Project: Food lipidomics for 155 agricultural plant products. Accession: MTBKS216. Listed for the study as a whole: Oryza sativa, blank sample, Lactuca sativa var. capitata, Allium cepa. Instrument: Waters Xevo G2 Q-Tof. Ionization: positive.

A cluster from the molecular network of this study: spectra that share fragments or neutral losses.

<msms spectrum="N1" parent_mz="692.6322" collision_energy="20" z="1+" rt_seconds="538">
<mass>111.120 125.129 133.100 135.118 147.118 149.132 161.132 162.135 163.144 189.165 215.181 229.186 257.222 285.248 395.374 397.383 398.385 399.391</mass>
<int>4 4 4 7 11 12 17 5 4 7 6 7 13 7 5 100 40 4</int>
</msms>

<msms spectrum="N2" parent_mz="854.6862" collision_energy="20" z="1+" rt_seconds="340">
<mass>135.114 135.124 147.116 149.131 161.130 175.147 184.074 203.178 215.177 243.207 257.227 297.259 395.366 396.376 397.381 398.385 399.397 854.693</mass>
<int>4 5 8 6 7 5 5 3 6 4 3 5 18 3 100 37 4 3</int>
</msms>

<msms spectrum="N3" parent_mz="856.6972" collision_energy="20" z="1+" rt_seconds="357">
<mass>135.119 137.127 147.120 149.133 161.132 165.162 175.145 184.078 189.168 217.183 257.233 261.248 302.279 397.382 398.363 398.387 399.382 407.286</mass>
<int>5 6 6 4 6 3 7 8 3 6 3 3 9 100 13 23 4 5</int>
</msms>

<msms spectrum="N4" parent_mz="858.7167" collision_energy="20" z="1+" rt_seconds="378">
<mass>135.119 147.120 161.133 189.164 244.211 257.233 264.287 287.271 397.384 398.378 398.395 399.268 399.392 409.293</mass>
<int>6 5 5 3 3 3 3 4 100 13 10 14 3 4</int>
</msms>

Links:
N3 = N2 +H2 (2.011)
N2 = N1 +C6H10O5 (162.054)
N4 = N2 +H4 (4.031)

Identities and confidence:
N3: Level 3: C53H90O7 | [M+NH4]+ | *OCC1OC(OC2CCC3(C)C(=CCC4C3CCC3(C)C(C(C)CCC(CC)C(C)C)CCC43)C2)C(O)C(O)C1O with * = one 18:2 acyl chain or isomer.
N2: Ion C53H92NO7+, likely [M+NH4]+ of C53H88O7; structure open. Estimated probability 0.93.
N1: SE 29:1/18:3, CCC=CCC=CCC=CCCCCCCCC(=O)OC1CCC2(C)C(=CCC3C2CCC2(C)C(C(C)CCC(CC)C(C)C)CCC32)C1 or a close isomer (C47H78O2, [M+NH4]+). Likely class: Steroids and steroid derivatives.
N4: Ion C53H96NO7+, likely [M+NH4]+ of C53H92O7; structure open.
